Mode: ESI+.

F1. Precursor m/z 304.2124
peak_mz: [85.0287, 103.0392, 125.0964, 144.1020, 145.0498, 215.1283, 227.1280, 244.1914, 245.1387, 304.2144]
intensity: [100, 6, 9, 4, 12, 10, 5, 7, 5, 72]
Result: CAR 8:0;O, C15H29NO5, [M+H]+; acylcarnitine by its class-specific fragments. Eluted at 4.8 min.

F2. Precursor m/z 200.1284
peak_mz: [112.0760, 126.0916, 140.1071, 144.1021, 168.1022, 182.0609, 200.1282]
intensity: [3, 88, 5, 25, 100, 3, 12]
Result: C10H18NO3+; most likely C10H17NO3 as [M+H]+. No structure assigned. Eluted at 4.8 min.

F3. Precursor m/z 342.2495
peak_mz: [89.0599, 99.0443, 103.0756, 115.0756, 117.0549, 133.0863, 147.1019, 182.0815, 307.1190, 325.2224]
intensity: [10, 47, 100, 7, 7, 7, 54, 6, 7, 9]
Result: C15H36NO7+; most likely C15H32O7 as [M+NH4]+. No structure assigned. Eluted at 4.8 min.
Chance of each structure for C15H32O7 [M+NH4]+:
CCOCCOCCOCCOCCOCCOCCOC (0.29)
not listed (0.71)

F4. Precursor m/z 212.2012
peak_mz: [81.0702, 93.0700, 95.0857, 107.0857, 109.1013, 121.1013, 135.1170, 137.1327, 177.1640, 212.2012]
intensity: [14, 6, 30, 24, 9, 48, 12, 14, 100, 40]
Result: Ion formula C13H26NO+; adduct and structure open. Eluted at 4.8 min.

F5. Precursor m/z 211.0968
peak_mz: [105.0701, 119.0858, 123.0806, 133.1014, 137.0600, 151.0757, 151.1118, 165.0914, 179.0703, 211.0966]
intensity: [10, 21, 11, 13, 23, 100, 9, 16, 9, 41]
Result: Ion formula C11H15O4+; adduct and structure open. Eluted at 4.8 min.

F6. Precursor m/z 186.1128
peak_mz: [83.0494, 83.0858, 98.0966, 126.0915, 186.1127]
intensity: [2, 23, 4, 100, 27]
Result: Ion formula C9H16NO3+; adduct and structure open. Eluted at 4.8 min.

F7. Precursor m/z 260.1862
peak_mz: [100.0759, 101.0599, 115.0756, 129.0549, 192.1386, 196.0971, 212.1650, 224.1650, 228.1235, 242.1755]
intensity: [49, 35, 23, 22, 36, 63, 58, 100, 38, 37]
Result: Ion formula C13H26NO4+; adduct and structure open. Eluted at 4.9 min.

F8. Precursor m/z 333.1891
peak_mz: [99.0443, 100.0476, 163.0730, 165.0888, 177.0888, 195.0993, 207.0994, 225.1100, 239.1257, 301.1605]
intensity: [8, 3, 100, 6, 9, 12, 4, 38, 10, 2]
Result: C12H25N6O5+; most likely C12H24N6O5 as [M+H]+. No structure assigned. Eluted at 4.9 min.
Chance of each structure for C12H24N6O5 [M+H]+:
COCN(COC)c1nc(NCO)nc(N(COC)COC)n1 (0.47)
COCNc1nc(N(CO)COC)nc(N(COC)COC)n1 (0.30)
not listed (0.23)

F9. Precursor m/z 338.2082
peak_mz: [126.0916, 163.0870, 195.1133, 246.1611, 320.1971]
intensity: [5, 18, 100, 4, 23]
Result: C17H28N3O4+; most likely C17H27N3O4 as [M+H]+. No structure assigned. Eluted at 4.9 min.

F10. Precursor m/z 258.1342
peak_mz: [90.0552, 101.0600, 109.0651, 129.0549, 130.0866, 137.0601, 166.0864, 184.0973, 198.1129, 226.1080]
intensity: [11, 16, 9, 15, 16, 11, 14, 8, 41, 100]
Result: Ion formula C12H20NO5+; adduct and structure open. Eluted at 5.0 min.

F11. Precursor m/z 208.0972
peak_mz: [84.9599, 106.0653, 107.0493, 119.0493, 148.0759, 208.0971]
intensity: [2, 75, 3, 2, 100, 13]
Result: C11H14NO3+; most likely C11H13NO3 as [M+H]+. No structure assigned. Eluted at 5.0 min.
Chance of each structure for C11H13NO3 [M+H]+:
3-(4-acetamidophenyl)propanoic acid, CC(=O)Nc1ccc(CCC(=O)O)cc1 (0.30)
methyl 2-(4-acetamidophenyl)acetate, COC(=O)Cc1ccc(NC(C)=O)cc1 (0.04)
not listed (0.66)

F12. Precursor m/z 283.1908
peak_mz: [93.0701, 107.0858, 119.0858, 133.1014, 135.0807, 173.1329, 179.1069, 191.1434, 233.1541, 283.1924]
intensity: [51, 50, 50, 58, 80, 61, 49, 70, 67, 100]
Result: Ion formula C16H27O4+; adduct and structure open. Eluted at 5.0 min.

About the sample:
Source given for the study: environmental samples
Instrument: Q Exactive
This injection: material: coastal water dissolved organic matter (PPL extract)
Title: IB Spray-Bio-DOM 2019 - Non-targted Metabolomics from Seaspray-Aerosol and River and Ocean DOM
